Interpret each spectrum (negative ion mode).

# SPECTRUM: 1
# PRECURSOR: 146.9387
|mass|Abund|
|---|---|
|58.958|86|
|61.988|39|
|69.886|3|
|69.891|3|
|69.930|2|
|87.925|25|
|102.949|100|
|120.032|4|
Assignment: No confident match or formula.

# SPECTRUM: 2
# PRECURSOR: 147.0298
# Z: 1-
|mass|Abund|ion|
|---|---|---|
|57.034|18|C3H5O-|
|58.958|12||
|59.013|4|C2H3O2-|
|61.988|11||
|85.029|59|C4H5O2-|
|87.009|100|C3H3O3-|
|102.948|19||
|129.019|9|C5H5O4-|
|147.029|15|C5H7O5- (precursor)|
Assignment: Ion formula C5H7O5-; adduct and structure open. Confidence 1.00.

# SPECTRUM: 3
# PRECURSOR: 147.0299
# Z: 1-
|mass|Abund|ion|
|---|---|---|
|57.034|19|C3H5O-|
|58.893|3||
|58.958|46||
|85.029|54|C4H5O2-|
|101.024|28|C4H5O3-|
|102.949|56||
|103.040|36|C4H7O3-|
|129.019|100|C5H5O4-|
|140.954|3||
|147.030|3|C5H7O5- (precursor)|
Assignment: Ion formula C5H7O5-; adduct and structure open. Confidence 1.00.

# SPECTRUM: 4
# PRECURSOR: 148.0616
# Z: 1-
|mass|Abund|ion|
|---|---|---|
|65.014|9||
|69.909|4||
|69.915|3||
|69.972|3||
|70.030|100|C3H4NO-|
|72.045|8|C3H6NO-|
|82.041|8||
|88.041|3||
|106.041|8||
|120.067|43|C4H10NO3-|
Assignment: Ion C5H10NO4-, likely [M-H]- of C5H11NO4; structure open. Confidence 0.94.
Candidates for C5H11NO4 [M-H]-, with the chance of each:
- N-[1,3-dihydroxy-2-(hydroxymethyl)propan-2-yl]formamide, O=CNC(CO)(CO)CO, p=49%
- N-(2,3,4-trihydroxybutyl)formamide, O=CNCC(O)C(O)CO, p=4%
- N-(1,3,4-trihydroxybutan-2-yl)formamide, O=CNC(CO)C(O)CO, p=4%
- none of these, p=43%

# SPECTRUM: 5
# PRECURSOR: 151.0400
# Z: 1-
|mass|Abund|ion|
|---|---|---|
|58.970|13||
|107.050|83|C7H7O-|
|115.090|11||
|127.050|13||
|136.016|100|C7H4O3-•|
|151.040|84|C8H7O3- (precursor)|
Assignment: Ion C8H7O3-, likely [M-H]- of C8H8O3; structure open. Confidence 0.98.

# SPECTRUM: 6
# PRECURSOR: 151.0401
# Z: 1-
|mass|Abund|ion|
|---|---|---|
|107.050|100|C7H7O-|
|122.037|23|C7H6O2-•|
|136.016|10||
|151.040|33|C8H7O3- (precursor)|
Assignment: Ion C8H7O3-, likely [M-H]- of C8H8O3; structure open. Confidence 0.98.
Candidates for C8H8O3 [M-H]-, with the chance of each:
- P-Anisic acid, COc1ccc(C(=O)O)cc1, p=7%
- Mandelic acid, O=C(O)C(O)c1ccccc1, p=6%
- Tetrahydrophthalic anhydride, O=C1OC(=O)C2CC=CCC12, p=5%
- 3-Methylsalicylic acid, Cc1cccc(C(=O)O)c1O, p=5%
- none of these, p=77%

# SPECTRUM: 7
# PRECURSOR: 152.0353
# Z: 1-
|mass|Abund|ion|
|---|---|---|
|68.014|71|C3H2NO-|
|68.925|65||
|79.019|38|C5H3O-|
|80.050|10|C5H6N-|
|82.030|50|C4H4NO-|
|94.030|11|C5H4NO-|
|96.046|75|C5H6NO-|
|109.017|50|C5H3NO2-•|
|124.041|100|C6H6NO2-|
|152.035|44|C7H6NO3- (precursor)|
Assignment: Ion C7H6NO3-, likely [M-H]- of C7H7NO3; structure open. Confidence 0.94.

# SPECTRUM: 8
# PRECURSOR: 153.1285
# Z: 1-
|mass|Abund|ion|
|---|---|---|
|61.988|3||
|98.070|1||
|111.082|26|C7H11O-|
|112.956|10||
|140.951|2||
|153.128|100|C10H17O- (precursor)|
Assignment: Ion formula C10H17O-; adduct and structure open. Confidence 0.99.
